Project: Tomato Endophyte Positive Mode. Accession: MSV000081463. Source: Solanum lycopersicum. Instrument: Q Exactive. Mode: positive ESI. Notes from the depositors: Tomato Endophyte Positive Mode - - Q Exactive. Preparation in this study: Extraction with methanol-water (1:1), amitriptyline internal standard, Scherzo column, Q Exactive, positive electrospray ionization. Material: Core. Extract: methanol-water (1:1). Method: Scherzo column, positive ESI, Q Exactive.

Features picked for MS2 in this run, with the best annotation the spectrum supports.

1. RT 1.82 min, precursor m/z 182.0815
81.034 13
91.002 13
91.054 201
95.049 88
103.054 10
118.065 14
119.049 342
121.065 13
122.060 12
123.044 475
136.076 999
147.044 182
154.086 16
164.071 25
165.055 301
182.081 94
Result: Ion formula C9H12NO3+; adduct and structure open.
Peak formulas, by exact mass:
- 91.054 C7H7+
- 95.049 C6H7O+
- 119.049 C8H7O+
- 123.044 C7H7O2+
- 136.076 C8H10NO+
- 147.044 C9H7O2+
- 165.055 C9H9O3+
- 182.081 precursor

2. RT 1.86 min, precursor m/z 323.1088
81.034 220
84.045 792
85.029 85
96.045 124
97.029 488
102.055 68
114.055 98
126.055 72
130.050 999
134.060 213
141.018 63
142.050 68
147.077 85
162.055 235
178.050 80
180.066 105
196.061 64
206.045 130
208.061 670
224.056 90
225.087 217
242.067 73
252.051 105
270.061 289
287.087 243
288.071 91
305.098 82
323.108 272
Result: Likely formula C11H18N2O9 ([M+H]+, ion C11H19N2O9+).
Peak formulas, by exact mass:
- 81.034 C5H5O+
- 84.045 C4H6NO+
- 85.029 C4H5O2+
- 96.045 C5H6NO+
- 97.029 C5H5O2+
- 102.055 C4H8NO2+
- 114.055 C5H8NO2+
- 126.055 C6H8NO2+
- 130.050 C5H8NO3+
- 134.060 C8H8NO+
- 141.018 C6H5O4+
- 142.050 C6H8NO3+
- 147.077 C5H11N2O3+
- 162.055 C9H8NO2+
- 178.050 C9H8NO3+
- 180.066 C9H10NO3+
- 196.061 C9H10NO4+
- 206.045 C10H8NO4+
- 208.061 C10H10NO4+
- 224.056 C10H10NO5+
- 225.087 C10H13N2O4+
- 242.067 C10H12NO6+
- 252.051 C11H10NO6+
- 270.061 C11H12NO7+
- 287.087 C11H15N2O7+
- 288.071 C11H14NO8+
- 305.098 C11H17N2O8+
- 323.108 precursor

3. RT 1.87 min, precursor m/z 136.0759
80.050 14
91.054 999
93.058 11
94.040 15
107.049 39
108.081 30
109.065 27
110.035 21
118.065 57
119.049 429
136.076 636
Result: Ion formula C8H10NO+; adduct and structure open. Possibly formed in the source.
Peak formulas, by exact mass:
- 91.054 C7H7+
- 118.065 C8H8N+
- 119.049 C8H7O+
- 136.076 precursor

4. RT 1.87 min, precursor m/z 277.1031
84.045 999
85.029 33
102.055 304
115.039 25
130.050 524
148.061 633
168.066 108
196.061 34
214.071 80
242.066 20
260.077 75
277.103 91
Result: [M+H]+ of .gamma.-Glutamyl-L-glutamic Acid (C10H16N2O7); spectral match. NC(CCC(=O)NC(CCC(=O)O)C(=O)O)C(=O)O. (Carboxylic acids and derivatives).
Peak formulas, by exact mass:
- 84.045 C4H6NO+
- 85.029 C4H5O2+
- 102.055 C4H8NO2+ (*CCC(N)C(=O)O)
- 130.050 C5H8NO3+ (*C(=O)CCC(N)C(=O)O)
- 148.061 C5H10NO4+ (*NC(CCC(=O)O)C(=O)O)
- 168.066 C8H10NO3+
- 196.061 C9H10NO4+
- 214.071 C9H12NO5+
- 242.066 C10H12NO6+
- 260.077 C10H14NO7+
- 277.103 precursor

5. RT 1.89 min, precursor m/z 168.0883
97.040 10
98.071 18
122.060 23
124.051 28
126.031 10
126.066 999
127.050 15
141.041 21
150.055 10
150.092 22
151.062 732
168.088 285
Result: Likely formula C6H9N5O ([M+H]+, ion C6H10N5O+). Class: Diazines.
Peak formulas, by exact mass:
- 126.066 C5H8N3O+
- 151.062 C6H7N4O+
- 168.088 precursor

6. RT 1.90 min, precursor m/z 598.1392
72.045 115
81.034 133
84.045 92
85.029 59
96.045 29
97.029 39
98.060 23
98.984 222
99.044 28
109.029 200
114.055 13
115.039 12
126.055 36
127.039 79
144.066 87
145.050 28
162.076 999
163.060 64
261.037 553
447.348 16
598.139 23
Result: Ion formula C18H33NO19P+; adduct and structure open. Class: Organooxygen compounds.
Peak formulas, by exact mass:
- 72.045 C3H6NO+
- 81.034 C5H5O+
- 84.045 C4H6NO+
- 85.029 C4H5O2+
- 98.984 H4O4P+
- 109.029 C6H5O2+
- 127.039 C6H7O3+
- 144.066 C6H10NO3+
- 162.076 C6H12NO4+
- 163.060 C6H11O5+
- 261.037 C6H14O9P+
- 598.139 precursor

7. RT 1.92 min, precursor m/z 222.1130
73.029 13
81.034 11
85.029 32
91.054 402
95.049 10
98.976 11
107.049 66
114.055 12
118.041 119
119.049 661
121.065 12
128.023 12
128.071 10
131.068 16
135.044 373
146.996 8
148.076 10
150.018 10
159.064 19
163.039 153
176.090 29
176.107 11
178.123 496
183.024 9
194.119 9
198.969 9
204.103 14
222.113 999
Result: Ion formula C12H16NO3+; adduct and structure open.
Peak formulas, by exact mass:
- 85.029 C4H5O2+
- 91.054 C7H7+
- 107.049 C7H7O+
- 118.041 C8H6O+•
- 119.049 C8H7O+
- 135.044 C8H7O2+
- 163.039 C9H7O3+
- 178.123 C11H16NO+
- 222.113 precursor

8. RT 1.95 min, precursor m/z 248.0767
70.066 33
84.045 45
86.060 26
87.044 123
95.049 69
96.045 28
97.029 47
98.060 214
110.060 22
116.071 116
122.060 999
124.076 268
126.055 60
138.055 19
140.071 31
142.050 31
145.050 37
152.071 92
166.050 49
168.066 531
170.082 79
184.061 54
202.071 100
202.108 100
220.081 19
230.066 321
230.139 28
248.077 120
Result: Ion formula C9H14NO7+; adduct and structure open.
Peak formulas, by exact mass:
- 84.045 C4H6NO+
- 87.044 C4H7O2+
- 95.049 C6H7O+
- 97.029 C5H5O2+
- 98.060 C5H8NO+
- 116.071 C5H10NO2+
- 122.060 C7H8NO+
- 124.076 C7H10NO+
- 126.055 C6H8NO2+
- 152.071 C8H10NO2+
- 166.050 C8H8NO3+
- 168.066 C8H10NO3+
- 170.082 C8H12NO3+
- 184.061 C8H10NO4+
- 202.071 C8H12NO5+
- 230.066 C9H12NO6+
- 248.077 precursor

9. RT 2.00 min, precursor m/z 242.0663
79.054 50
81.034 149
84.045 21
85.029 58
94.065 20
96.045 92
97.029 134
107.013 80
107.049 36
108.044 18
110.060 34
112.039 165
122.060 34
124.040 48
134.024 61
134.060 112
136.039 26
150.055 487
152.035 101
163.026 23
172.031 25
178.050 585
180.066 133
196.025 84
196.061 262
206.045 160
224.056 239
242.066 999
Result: Ion formula C10H12NO6+; adduct and structure open.
Peak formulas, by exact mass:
- 79.054 C6H7+
- 81.034 C5H5O+
- 85.029 C4H5O2+
- 96.045 C5H6NO+
- 97.029 C5H5O2+
- 107.049 C7H7O+
- 110.060 C6H8NO+
- 112.039 C5H6NO2+
- 122.060 C7H8NO+
- 124.040 C6H6NO2+
- 134.024 C7H4NO2+
- 134.060 C8H8NO+
- 136.039 C7H6NO2+
- 150.055 C8H8NO2+
- 152.035 C7H6NO3+
- 178.050 C9H8NO3+
- 180.066 C9H10NO3+
- 196.025 C8H6NO5+
- 196.061 C9H10NO4+
- 206.045 C10H8NO4+
- 224.056 C10H10NO5+
- 242.066 precursor

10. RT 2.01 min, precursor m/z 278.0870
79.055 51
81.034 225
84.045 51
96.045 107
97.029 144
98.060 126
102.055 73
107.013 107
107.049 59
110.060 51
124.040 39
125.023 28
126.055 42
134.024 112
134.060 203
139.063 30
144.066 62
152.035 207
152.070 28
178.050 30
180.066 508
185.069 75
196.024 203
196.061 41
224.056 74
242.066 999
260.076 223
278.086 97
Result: Ion formula C10H16NO8+; adduct and structure open.
Peak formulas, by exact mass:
- 79.055 C6H7+
- 81.034 C5H5O+
- 84.045 C4H6NO+
- 96.045 C5H6NO+
- 97.029 C5H5O2+
- 98.060 C5H8NO+
- 102.055 C4H8NO2+
- 107.049 C7H7O+
- 110.060 C6H8NO+
- 126.055 C6H8NO2+
- 134.024 C7H4NO2+
- 134.060 C8H8NO+
- 144.066 C6H10NO3+
- 152.035 C7H6NO3+
- 180.066 C9H10NO3+
- 196.024 C8H6NO5+
- 196.061 C9H10NO4+
- 224.056 C10H10NO5+
- 242.066 C10H12NO6+
- 260.076 C10H14NO7+
- 278.086 precursor

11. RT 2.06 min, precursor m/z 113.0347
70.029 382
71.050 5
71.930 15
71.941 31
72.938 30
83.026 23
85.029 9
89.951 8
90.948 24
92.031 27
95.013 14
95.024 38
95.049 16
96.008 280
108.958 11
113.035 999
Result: [M+H]+ of Uracil (C4H4N2O2); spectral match. O=c1cc[nH]c(=O)[nH]1. Compound class: Diazines.
Peak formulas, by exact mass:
- 70.029 C3H4NO+
- 95.024 C4H3N2O+
- 96.008 C4H2NO2+
- 113.035 precursor

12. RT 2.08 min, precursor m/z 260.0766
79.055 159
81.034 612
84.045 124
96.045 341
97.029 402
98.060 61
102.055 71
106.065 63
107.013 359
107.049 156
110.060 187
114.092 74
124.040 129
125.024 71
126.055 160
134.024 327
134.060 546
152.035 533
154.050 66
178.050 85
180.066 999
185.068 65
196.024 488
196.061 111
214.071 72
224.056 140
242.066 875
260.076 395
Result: Ion formula C10H14NO7+; adduct and structure open.
Peak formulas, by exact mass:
- 79.055 C6H7+
- 81.034 C5H5O+
- 84.045 C4H6NO+
- 96.045 C5H6NO+
- 97.029 C5H5O2+
- 98.060 C5H8NO+
- 102.055 C4H8NO2+
- 106.065 C7H8N+
- 107.049 C7H7O+
- 110.060 C6H8NO+
- 114.092 C6H12NO+
- 124.040 C6H6NO2+
- 125.024 C6H5O3+
- 126.055 C6H8NO2+
- 134.024 C7H4NO2+
- 134.060 C8H8NO+
- 152.035 C7H6NO3+
- 154.050 C7H8NO3+
- 178.050 C9H8NO3+
- 180.066 C9H10NO3+
- 196.024 C8H6NO5+
- 196.061 C9H10NO4+
- 214.071 C9H12NO5+
- 224.056 C10H10NO5+
- 242.066 C10H12NO6+
- 260.076 precursor

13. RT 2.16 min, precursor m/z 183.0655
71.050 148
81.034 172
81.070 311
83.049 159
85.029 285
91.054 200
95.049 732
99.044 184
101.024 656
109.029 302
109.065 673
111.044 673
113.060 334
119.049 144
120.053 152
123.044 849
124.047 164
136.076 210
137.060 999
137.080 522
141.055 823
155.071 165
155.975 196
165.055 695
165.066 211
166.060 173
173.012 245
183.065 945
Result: Ion formula C9H11O4+; adduct and structure open.
Peak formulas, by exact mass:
- 71.050 C4H7O+
- 81.034 C5H5O+
- 81.070 C6H9+
- 83.049 C5H7O+
- 85.029 C4H5O2+
- 91.054 C7H7+
- 95.049 C6H7O+
- 99.044 C5H7O2+
- 101.024 C4H5O3+
- 109.029 C6H5O2+
- 109.065 C7H9O+
- 111.044 C6H7O2+
- 113.060 C6H9O2+
- 119.049 C8H7O+
- 123.044 C7H7O2+
- 137.060 C8H9O2+
- 141.055 C7H9O3+
- 155.071 C8H11O3+
- 165.055 C9H9O3+
- 183.065 precursor

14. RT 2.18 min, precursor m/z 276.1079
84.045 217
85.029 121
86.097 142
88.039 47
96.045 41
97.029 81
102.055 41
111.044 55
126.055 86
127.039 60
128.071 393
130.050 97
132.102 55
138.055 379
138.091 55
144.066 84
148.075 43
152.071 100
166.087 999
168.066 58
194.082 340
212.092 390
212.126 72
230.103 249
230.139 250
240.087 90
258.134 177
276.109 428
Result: Ion formula C11H18NO7+; adduct and structure open.
Peak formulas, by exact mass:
- 84.045 C4H6NO+
- 85.029 C4H5O2+
- 86.097 C5H12N+
- 88.039 C3H6NO2+
- 96.045 C5H6NO+
- 97.029 C5H5O2+
- 102.055 C4H8NO2+
- 111.044 C6H7O2+
- 126.055 C6H8NO2+
- 127.039 C6H7O3+
- 128.071 C6H10NO2+
- 130.050 C5H8NO3+
- 132.102 C6H14NO2+
- 138.055 C7H8NO2+
- 138.091 C8H12NO+
- 144.066 C6H10NO3+
- 148.075 C9H10NO+
- 152.071 C8H10NO2+
- 166.087 C9H12NO2+
- 168.066 C8H10NO3+
- 194.082 C10H12NO3+
- 212.092 C10H14NO4+
- 230.103 C10H16NO5+
- 240.087 C11H14NO5+
- 276.109 precursor

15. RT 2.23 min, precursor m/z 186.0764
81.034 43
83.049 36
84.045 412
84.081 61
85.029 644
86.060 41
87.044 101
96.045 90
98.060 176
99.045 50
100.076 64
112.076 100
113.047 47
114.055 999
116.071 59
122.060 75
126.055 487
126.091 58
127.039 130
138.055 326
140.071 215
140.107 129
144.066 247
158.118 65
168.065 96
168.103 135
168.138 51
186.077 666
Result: Ion formula C8H12NO4+; adduct and structure open.
Peak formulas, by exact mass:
- 81.034 C5H5O+
- 84.045 C4H6NO+
- 84.081 C5H10N+
- 85.029 C4H5O2+
- 86.060 C4H8NO+
- 87.044 C4H7O2+
- 96.045 C5H6NO+
- 98.060 C5H8NO+
- 99.045 C5H7O2+
- 100.076 C5H10NO+
- 112.076 C6H10NO+
- 114.055 C5H8NO2+
- 116.071 C5H10NO2+
- 122.060 C7H8NO+
- 126.055 C6H8NO2+
- 127.039 C6H7O3+
- 138.055 C7H8NO2+
- 140.071 C7H10NO2+
- 144.066 C6H10NO3+
- 168.065 C8H10NO3+
- 186.077 precursor

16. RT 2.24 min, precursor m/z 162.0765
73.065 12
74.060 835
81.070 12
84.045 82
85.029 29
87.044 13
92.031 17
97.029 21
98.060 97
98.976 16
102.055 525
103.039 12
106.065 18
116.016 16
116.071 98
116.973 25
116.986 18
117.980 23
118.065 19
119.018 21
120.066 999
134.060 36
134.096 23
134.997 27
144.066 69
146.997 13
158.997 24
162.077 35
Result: Likely formula C6H11NO4 ([M+H]+, ion C6H12NO4+). Class: Carboxylic acids and derivatives.
Candidates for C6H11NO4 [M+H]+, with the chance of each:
- 35% N-acetyl-threonine, CC(=O)NC(C(=O)O)C(C)O
- 65% other
Peak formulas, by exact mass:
- 74.060 C3H8NO+
- 84.045 C4H6NO+
- 98.060 C5H8NO+
- 102.055 C4H8NO2+
- 116.071 C5H10NO2+
- 120.066 C4H10NO3+
- 144.066 C6H10NO3+
- 162.077 precursor

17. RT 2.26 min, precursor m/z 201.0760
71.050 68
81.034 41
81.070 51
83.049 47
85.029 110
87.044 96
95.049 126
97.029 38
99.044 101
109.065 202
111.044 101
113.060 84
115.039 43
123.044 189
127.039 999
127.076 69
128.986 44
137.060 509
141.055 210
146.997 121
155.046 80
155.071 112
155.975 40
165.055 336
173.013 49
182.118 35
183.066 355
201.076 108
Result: Ion formula C9H13O5+; adduct and structure open.
Peak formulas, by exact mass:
- 71.050 C4H7O+
- 81.034 C5H5O+
- 81.070 C6H9+
- 83.049 C5H7O+
- 85.029 C4H5O2+
- 87.044 C4H7O2+
- 95.049 C6H7O+
- 99.044 C5H7O2+
- 109.065 C7H9O+
- 111.044 C6H7O2+
- 113.060 C6H9O2+
- 115.039 C5H7O3+
- 123.044 C7H7O2+
- 127.039 C6H7O3+
- 127.076 C7H11O2+
- 137.060 C8H9O2+
- 141.055 C7H9O3+
- 155.071 C8H11O3+
- 165.055 C9H9O3+
- 183.066 C9H11O4+
- 201.076 precursor

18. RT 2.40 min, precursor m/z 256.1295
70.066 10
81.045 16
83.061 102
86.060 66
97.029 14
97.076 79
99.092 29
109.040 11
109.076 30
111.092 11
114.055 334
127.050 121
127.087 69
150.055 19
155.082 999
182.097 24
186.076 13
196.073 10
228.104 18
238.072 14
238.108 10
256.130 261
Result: Ion formula C11H18N3O4+; adduct and structure open. Class: Carboxylic acids and derivatives.
Peak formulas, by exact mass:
- 83.061 C4H7N2+
- 86.060 C4H8NO+
- 97.076 C5H9N2+
- 114.055 C5H8NO2+
- 127.050 C5H7N2O2+
- 127.087 C6H11N2O+
- 155.082 C7H11N2O2+
- 256.130 precursor

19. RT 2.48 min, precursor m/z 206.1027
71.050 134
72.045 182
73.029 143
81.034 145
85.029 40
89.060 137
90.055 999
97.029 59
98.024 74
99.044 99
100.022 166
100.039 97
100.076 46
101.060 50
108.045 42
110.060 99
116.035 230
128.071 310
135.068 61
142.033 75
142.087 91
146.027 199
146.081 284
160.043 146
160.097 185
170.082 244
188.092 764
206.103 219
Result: Likely formula C8H15NO5 ([M+H]+, ion C8H16NO5+).
Candidates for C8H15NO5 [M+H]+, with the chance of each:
- 31% 3-[(2,3-dihydroxy-3-methylbutanoyl)amino]propanoic acid, CC(C)(O)C(O)C(=O)NCCC(=O)O
- 4% 3-[(2,4-dihydroxy-3-methylbutanoyl)amino]propanoic acid, CC(CO)C(O)C(=O)NCCC(=O)O
- 65% other
Peak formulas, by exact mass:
- 71.050 C4H7O+
- 72.045 C3H6NO+
- 73.029 C3H5O2+
- 81.034 C5H5O+
- 85.029 C4H5O2+
- 89.060 C4H9O2+
- 90.055 C3H8NO2+
- 97.029 C5H5O2+
- 98.024 C4H4NO2+
- 99.044 C5H7O2+
- 100.039 C4H6NO2+
- 100.076 C5H10NO+
- 101.060 C5H9O2+
- 108.045 C6H6NO+
- 110.060 C6H8NO+
- 116.035 C4H6NO3+
- 128.071 C6H10NO2+
- 142.087 C7H12NO2+
- 146.081 C6H12NO3+
- 160.097 C7H14NO3+
- 170.082 C8H12NO3+
- 188.092 C8H14NO4+
- 206.103 precursor

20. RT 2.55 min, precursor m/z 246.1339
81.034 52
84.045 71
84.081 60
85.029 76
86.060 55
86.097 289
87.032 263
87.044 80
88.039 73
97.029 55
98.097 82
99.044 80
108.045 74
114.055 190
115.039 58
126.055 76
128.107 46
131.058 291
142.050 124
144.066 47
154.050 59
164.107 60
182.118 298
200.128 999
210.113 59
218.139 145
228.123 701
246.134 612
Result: Ion formula C11H20NO5+; adduct and structure open. Class: Carboxylic acids and derivatives.
Peak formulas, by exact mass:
- 81.034 C5H5O+
- 84.045 C4H6NO+
- 84.081 C5H10N+
- 85.029 C4H5O2+
- 86.060 C4H8NO+
- 86.097 C5H12N+
- 87.044 C4H7O2+
- 88.039 C3H6NO2+
- 97.029 C5H5O2+
- 98.097 C6H12N+
- 99.044 C5H7O2+
- 108.045 C6H6NO+
- 114.055 C5H8NO2+
- 115.039 C5H7O3+
- 126.055 C6H8NO2+
- 128.107 C7H14NO+
- 142.050 C6H8NO3+
- 144.066 C6H10NO3+
- 164.107 C10H14NO+
- 182.118 C10H16NO2+
- 200.128 C10H18NO3+
- 210.113 C11H16NO3+
- 218.139 C10H20NO4+
- 228.123 C11H18NO4+
- 246.134 precursor

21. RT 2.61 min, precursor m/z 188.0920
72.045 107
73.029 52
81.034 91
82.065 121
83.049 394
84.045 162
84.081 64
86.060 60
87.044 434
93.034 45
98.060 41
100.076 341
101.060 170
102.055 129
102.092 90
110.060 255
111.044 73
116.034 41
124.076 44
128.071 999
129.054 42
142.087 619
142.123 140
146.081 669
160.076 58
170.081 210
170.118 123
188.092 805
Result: Ion formula C8H14NO4+; adduct and structure open.
Peak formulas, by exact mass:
- 72.045 C3H6NO+
- 73.029 C3H5O2+
- 81.034 C5H5O+
- 82.065 C5H8N+
- 83.049 C5H7O+
- 84.045 C4H6NO+
- 84.081 C5H10N+
- 86.060 C4H8NO+
- 87.044 C4H7O2+
- 93.034 C6H5O+
- 98.060 C5H8NO+
- 100.076 C5H10NO+
- 101.060 C5H9O2+
- 102.055 C4H8NO2+
- 102.092 C5H12NO+
- 110.060 C6H8NO+
- 111.044 C6H7O2+
- 116.034 C4H6NO3+
- 124.076 C7H10NO+
- 128.071 C6H10NO2+
- 129.054 C6H9O3+
- 142.087 C7H12NO2+
- 146.081 C6H12NO3+
- 170.081 C8H12NO3+
- 188.092 precursor

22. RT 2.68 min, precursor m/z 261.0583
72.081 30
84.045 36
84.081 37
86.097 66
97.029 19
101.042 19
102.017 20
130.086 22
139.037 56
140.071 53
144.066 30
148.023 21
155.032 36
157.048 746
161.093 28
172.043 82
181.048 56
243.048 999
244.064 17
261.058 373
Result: Likely formula C8H14O8 ([M+Na]+, ion C8H14NaO8+).
Candidates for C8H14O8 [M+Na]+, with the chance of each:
- 29% 3-Deoxy-manno-oct-2-ulosonic acid, O=C(O)C1(O)CC(O)C(O)C(C(O)CO)O1
- 4% O=C(O)C1(O)CC(O)C(C(O)C(O)CO)O1
- 3% CC(O)C(O)C(O)C(O)C(O)C(=O)C(=O)O (in silico)
- 64% other
Peak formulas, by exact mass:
- 139.037 C5H8NaO3+
- 157.048 C5H10NaO4+
- 181.048 C7H10NaO4+
- 243.048 C8H12NaO7+
- 261.058 precursor
